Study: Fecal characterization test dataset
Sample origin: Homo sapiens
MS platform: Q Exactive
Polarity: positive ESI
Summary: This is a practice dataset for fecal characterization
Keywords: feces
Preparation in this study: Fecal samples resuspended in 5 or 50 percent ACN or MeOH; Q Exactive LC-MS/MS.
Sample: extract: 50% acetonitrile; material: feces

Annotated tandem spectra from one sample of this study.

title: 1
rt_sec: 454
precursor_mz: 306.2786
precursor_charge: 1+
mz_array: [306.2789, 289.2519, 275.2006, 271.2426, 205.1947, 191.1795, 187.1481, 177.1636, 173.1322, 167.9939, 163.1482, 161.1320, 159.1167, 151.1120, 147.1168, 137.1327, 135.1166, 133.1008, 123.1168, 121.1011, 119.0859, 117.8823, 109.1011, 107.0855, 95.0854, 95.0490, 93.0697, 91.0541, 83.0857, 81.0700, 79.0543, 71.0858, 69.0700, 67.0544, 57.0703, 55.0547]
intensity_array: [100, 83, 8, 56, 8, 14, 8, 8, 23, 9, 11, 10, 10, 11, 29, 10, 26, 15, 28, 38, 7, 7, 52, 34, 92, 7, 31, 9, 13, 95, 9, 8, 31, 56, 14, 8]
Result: Ion formula C20H36NO+; adduct and structure open.
Fragment ions: 55.0547 = C4H7+; 57.0703 = C4H9+; 67.0544 = C5H7+; 69.0700 = C5H9+; 71.0858 = C5H11+; 79.0543 = C6H7+; 81.0700 = C6H9+; 83.0857 = C6H11+; 91.0541 = C7H7+; 93.0697 = C7H9+; 95.0490 = C6H7O+; 95.0854 = C7H11+; 107.0855 = C8H11+; 109.1011 = C8H13+; 119.0859 = C9H11+; 121.1011 = C9H13+; 123.1168 = C9H15+; 133.1008 = C10H13+; 135.1166 = C10H15+; 137.1327 = C10H17+; 147.1168 = C11H15+; 151.1120 = C10H15O+; 159.1167 = C12H15+; 161.1320 = C12H17+; 163.1482 = C12H19+; 177.1636 = C13H21+; 191.1795 = C14H23+; 205.1947 = C15H25+; 271.2426 = C20H31+; 289.2519 = C20H33O+; 306.2789 = C20H36NO+ (precursor)

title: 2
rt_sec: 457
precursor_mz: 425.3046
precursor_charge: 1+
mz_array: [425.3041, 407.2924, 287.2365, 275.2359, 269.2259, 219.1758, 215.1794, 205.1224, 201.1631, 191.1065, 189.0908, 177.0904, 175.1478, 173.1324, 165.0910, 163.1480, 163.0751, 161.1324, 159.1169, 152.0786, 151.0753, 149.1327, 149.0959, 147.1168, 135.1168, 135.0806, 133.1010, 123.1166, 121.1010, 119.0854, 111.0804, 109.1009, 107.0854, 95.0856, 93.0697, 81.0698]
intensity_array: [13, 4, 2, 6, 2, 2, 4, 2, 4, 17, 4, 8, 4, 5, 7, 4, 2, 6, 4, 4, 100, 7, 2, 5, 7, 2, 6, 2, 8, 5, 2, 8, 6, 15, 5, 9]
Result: Ion formula C28H41O3+; adduct and structure open. Likely class: Prenol lipids.
Fragment ions: 81.0698 = C6H9+; 93.0697 = C7H9+; 95.0856 = C7H11+; 107.0854 = C8H11+; 109.1009 = C8H13+; 119.0854 = C9H11+; 121.1010 = C9H13+; 133.1010 = C10H13+; 135.1168 = C10H15+; 147.1168 = C11H15+; 149.1327 = C11H17+; 151.0753 = C9H11O2+; 159.1169 = C12H15+; 161.1324 = C12H17+; 163.1480 = C12H19+; 165.0910 = C10H13O2+; 173.1324 = C13H17+; 177.0904 = C11H13O2+; 189.0908 = C12H13O2+; 191.1065 = C12H15O2+; 215.1794 = C16H23+; 275.2359 = C19H31O+; 425.3041 = C28H41O3+ (precursor)

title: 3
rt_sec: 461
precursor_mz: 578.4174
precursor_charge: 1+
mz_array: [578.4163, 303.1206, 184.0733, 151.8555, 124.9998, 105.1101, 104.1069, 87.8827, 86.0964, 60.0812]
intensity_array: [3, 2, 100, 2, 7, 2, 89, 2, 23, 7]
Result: Fragments are those of a lysophosphatidylcholine. Mass fits LPC 22:1, C30H60NO7P, as [M+H]+.
Fragment ions: 60.0812 = C3H10N+; 86.0964 = C5H12N+; 104.1069 = C5H14NO+; 124.9998 = C2H6O4P+; 184.0733 = C5H15NO4P+; 578.4163 = C30H61NO7P+ (precursor)

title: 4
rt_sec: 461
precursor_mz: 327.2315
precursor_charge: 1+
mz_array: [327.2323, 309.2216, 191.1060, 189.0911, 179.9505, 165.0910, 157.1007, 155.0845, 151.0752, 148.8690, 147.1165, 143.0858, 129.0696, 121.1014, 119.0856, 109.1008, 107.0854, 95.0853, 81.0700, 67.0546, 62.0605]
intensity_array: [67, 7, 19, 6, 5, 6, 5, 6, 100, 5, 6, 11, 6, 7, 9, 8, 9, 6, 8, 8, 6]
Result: Ion formula C22H31O2+; adduct and structure open. May be an in-source fragment.
Fragment ions: 67.0546 = C5H7+; 81.0700 = C6H9+; 95.0853 = C7H11+; 107.0854 = C8H11+; 109.1008 = C8H13+; 119.0856 = C9H11+; 121.1014 = C9H13+; 129.0696 = C10H9+; 143.0858 = C11H11+; 147.1165 = C11H15+; 151.0752 = C9H11O2+; 157.1007 = C12H13+; 165.0910 = C10H13O2+; 189.0911 = C12H13O2+; 191.1060 = C12H15O2+; 309.2216 = C22H29O+; 327.2323 = C22H31O2+ (precursor)

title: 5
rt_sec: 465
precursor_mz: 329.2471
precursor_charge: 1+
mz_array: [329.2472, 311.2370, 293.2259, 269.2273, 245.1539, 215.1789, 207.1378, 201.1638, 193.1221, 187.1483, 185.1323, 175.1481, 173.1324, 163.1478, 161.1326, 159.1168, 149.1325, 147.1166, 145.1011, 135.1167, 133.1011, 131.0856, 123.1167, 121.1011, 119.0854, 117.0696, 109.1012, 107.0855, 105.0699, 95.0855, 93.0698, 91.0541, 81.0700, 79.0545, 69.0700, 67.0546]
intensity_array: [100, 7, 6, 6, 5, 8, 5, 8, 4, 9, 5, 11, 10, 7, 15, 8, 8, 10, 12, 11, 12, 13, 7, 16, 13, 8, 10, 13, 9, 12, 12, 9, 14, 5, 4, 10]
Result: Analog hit: FA 20:4;O | [M+H-H2O]+ | delta +26.0157 | +C2H2. That gives C22H33O2+. Suggests C2H2 more (two carbons and a double bond). The scaffold is a hypothesis.
Fragment ions: 67.0546 = C5H7+; 69.0700 = C5H9+; 79.0545 = C6H7+; 81.0700 = C6H9+; 91.0541 = C7H7+; 93.0698 = C7H9+; 95.0855 = C7H11+; 105.0699 = C8H9+; 107.0855 = C8H11+; 109.1012 = C8H13+; 117.0696 = C9H9+; 119.0854 = C9H11+; 121.1011 = C9H13+; 123.1167 = C9H15+; 131.0856 = C10H11+; 133.1011 = C10H13+; 135.1167 = C10H15+; 145.1011 = C11H13+; 147.1166 = C11H15+; 149.1325 = C11H17+; 159.1168 = C12H15+; 161.1326 = C12H17+; 163.1478 = C12H19+; 173.1324 = C13H17+; 175.1481 = C13H19+; 185.1323 = C14H17+; 187.1483 = C14H19+; 193.1221 = C12H17O2+; 201.1638 = C15H21+; 207.1378 = C13H19O2+; 215.1789 = C16H23+; 245.1539 = C16H21O2+; 293.2259 = C22H29+; 311.2370 = C22H31O+; 329.2472 = C22H33O2+ (precursor)

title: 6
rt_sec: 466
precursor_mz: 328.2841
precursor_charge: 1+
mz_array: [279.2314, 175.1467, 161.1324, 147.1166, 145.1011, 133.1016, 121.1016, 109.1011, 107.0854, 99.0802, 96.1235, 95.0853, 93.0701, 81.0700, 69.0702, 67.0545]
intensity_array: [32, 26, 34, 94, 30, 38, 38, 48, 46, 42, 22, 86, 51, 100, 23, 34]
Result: Ion formula C19H38NO3+; adduct and structure open.
Fragment ions: 67.0545 = C5H7+; 69.0702 = C5H9+; 81.0700 = C6H9+; 93.0701 = C7H9+; 95.0853 = C7H11+; 99.0802 = C6H11O+; 107.0854 = C8H11+; 109.1011 = C8H13+; 121.1016 = C9H13+; 133.1016 = C10H13+; 145.1011 = C11H13+; 147.1166 = C11H15+; 161.1324 = C12H17+; 279.2314 = C18H31O2+

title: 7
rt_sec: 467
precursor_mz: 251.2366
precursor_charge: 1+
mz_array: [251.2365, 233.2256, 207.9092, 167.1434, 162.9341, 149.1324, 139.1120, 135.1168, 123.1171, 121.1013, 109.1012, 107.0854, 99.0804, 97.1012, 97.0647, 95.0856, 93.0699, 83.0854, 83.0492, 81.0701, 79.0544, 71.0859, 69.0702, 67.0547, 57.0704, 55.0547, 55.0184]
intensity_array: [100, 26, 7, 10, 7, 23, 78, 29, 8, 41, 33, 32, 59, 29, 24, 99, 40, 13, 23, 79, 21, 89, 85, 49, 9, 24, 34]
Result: Ion formula C17H31O+; adduct and structure open.
Fragment ions: 55.0184 = C3H3O+; 55.0547 = C4H7+; 57.0704 = C4H9+; 67.0547 = C5H7+; 69.0702 = C5H9+; 71.0859 = C5H11+; 79.0544 = C6H7+; 81.0701 = C6H9+; 83.0492 = C5H7O+; 83.0854 = C6H11+; 93.0699 = C7H9+; 95.0856 = C7H11+; 97.0647 = C6H9O+; 97.1012 = C7H13+; 99.0804 = C6H11O+; 107.0854 = C8H11+; 109.1012 = C8H13+; 121.1013 = C9H13+; 123.1171 = C9H15+; 135.1168 = C10H15+; 139.1120 = C9H15O+; 149.1324 = C11H17+; 167.1434 = C11H19O+; 233.2256 = C17H29+; 251.2365 = C17H31O+ (precursor)

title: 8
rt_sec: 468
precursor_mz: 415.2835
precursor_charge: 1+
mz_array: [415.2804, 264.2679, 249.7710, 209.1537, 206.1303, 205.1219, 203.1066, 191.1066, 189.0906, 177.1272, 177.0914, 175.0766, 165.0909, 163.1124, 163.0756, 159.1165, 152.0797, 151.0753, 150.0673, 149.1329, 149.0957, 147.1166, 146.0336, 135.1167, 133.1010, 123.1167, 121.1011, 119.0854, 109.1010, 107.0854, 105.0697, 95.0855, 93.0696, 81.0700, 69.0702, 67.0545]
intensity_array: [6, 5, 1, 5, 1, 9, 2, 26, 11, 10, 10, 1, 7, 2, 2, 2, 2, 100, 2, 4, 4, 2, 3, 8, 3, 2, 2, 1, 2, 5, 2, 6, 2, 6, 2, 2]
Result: Ion formula C26H39O4+; adduct and structure open. Likely class: Prenol lipids.
Fragment ions: 81.0700 = C6H9+; 95.0855 = C7H11+; 107.0854 = C8H11+; 135.1167 = C10H15+; 149.0957 = C10H13O+; 151.0753 = C9H11O2+; 165.0909 = C10H13O2+; 177.0914 = C11H13O2+; 177.1272 = C12H17O+; 189.0906 = C12H13O2+; 191.1066 = C12H15O2+; 205.1219 = C13H17O2+; 209.1537 = C13H21O2+; 415.2804 = C26H39O4+ (precursor)

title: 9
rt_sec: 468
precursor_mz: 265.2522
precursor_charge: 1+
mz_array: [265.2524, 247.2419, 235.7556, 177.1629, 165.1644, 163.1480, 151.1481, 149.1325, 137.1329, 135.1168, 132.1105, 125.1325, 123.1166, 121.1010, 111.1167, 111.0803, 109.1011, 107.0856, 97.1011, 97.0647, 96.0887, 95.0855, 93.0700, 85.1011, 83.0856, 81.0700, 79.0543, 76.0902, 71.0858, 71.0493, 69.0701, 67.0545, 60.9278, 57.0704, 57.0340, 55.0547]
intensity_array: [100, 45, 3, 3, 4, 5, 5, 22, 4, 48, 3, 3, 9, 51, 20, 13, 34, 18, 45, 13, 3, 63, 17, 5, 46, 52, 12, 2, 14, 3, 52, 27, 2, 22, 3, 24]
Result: Ion formula C18H33O+; adduct and structure open. Likely class: Fatty Acyls.
Fragment ions: 55.0547 = C4H7+; 57.0340 = C3H5O+; 57.0704 = C4H9+; 67.0545 = C5H7+; 69.0701 = C5H9+; 71.0493 = C4H7O+; 71.0858 = C5H11+; 79.0543 = C6H7+; 81.0700 = C6H9+; 83.0856 = C6H11+; 85.1011 = C6H13+; 93.0700 = C7H9+; 95.0855 = C7H11+; 97.0647 = C6H9O+; 97.1011 = C7H13+; 107.0856 = C8H11+; 109.1011 = C8H13+; 111.0803 = C7H11O+; 111.1167 = C8H15+; 121.1010 = C9H13+; 123.1166 = C9H15+; 125.1325 = C9H17+; 135.1168 = C10H15+; 137.1329 = C10H17+; 149.1325 = C11H17+; 151.1481 = C11H19+; 163.1480 = C12H19+; 165.1644 = C12H21+; 177.1629 = C13H21+; 247.2419 = C18H31+; 265.2524 = C18H33O+ (precursor)

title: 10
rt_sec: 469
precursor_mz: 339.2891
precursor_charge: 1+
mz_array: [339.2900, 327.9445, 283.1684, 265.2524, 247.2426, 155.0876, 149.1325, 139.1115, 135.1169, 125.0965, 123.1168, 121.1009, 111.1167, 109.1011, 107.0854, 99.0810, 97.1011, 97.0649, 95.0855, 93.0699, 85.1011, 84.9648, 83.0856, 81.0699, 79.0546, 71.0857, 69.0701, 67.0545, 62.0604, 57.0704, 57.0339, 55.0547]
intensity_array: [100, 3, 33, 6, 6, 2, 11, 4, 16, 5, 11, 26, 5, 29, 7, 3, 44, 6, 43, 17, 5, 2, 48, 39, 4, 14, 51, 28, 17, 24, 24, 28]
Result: Likely formula C21H40O4 ([M+H-H2O]+, ion C21H39O3+). Likely class: Glycerolipids.
Fragment ions: 55.0547 = C4H7+; 57.0339 = C3H5O+; 57.0704 = C4H9+; 67.0545 = C5H7+; 69.0701 = C5H9+; 71.0857 = C5H11+; 79.0546 = C6H7+; 81.0699 = C6H9+; 83.0856 = C6H11+; 85.1011 = C6H13+; 93.0699 = C7H9+; 95.0855 = C7H11+; 97.0649 = C6H9O+; 97.1011 = C7H13+; 99.0810 = C6H11O+; 107.0854 = C8H11+; 109.1011 = C8H13+; 111.1167 = C8H15+; 121.1009 = C9H13+; 123.1168 = C9H15+; 125.0965 = C8H13O+; 135.1169 = C10H15+; 139.1115 = C9H15O+; 149.1325 = C11H17+; 247.2426 = C18H31+; 265.2524 = C18H33O+; 339.2900 = C21H39O3+ (precursor)

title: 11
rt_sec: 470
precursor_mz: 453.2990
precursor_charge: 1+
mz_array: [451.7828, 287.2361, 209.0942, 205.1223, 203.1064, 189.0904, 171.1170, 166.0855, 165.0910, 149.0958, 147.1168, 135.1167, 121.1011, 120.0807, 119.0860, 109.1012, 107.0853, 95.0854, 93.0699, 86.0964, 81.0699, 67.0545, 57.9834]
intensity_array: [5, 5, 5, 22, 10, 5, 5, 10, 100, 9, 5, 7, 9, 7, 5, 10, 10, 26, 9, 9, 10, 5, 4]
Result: Ion formula C29H41O4+; adduct and structure open. Likely class: Prenol lipids.
Fragment ions: 67.0545 = C5H7+; 81.0699 = C6H9+; 93.0699 = C7H9+; 95.0854 = C7H11+; 107.0853 = C8H11+; 109.1012 = C8H13+; 119.0860 = C9H11+; 121.1011 = C9H13+; 135.1167 = C10H15+; 147.1168 = C11H15+; 149.0958 = C10H13O+; 165.0910 = C10H13O2+; 171.1170 = C13H15+; 189.0904 = C12H13O2+; 203.1064 = C13H15O2+; 205.1223 = C13H17O2+; 287.2361 = C20H31O+

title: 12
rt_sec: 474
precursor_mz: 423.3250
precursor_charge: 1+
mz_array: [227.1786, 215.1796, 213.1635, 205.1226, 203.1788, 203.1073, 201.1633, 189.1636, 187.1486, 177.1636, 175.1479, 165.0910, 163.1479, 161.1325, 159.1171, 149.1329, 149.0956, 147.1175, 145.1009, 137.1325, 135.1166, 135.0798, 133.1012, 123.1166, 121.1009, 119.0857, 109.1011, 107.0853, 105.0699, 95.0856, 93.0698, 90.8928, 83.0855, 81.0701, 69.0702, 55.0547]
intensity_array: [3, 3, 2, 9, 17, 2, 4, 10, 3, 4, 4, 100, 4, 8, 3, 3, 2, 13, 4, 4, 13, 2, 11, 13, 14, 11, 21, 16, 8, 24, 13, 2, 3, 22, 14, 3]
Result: Ion formula C29H43O2+; adduct and structure open. Likely class: Prenol lipids.
Fragment ions: 69.0702 = C5H9+; 81.0701 = C6H9+; 93.0698 = C7H9+; 95.0856 = C7H11+; 105.0699 = C8H9+; 107.0853 = C8H11+; 109.1011 = C8H13+; 119.0857 = C9H11+; 121.1009 = C9H13+; 123.1166 = C9H15+; 133.1012 = C10H13+; 135.1166 = C10H15+; 147.1175 = C11H15+; 161.1325 = C12H17+; 165.0910 = C10H13O2+; 189.1636 = C14H21+; 201.1633 = C15H21+; 203.1788 = C15H23+; 205.1226 = C13H17O2+
Ranked candidates: Vatiquinone, CC(C)=CCCC(C)=CCCC(C)=CCCC(C)(O)CCC1=C(C)C(=O)C(C)=C(C)C1=O as [M+H-H2O]+, p=30%; CC(C)=CCCC(C)=CC=CC(C)=CCCC1(C)CCc2c(C)c(O)c(C)c(C)c2O1 as [M+H]+, p=10%; not listed, p=60%
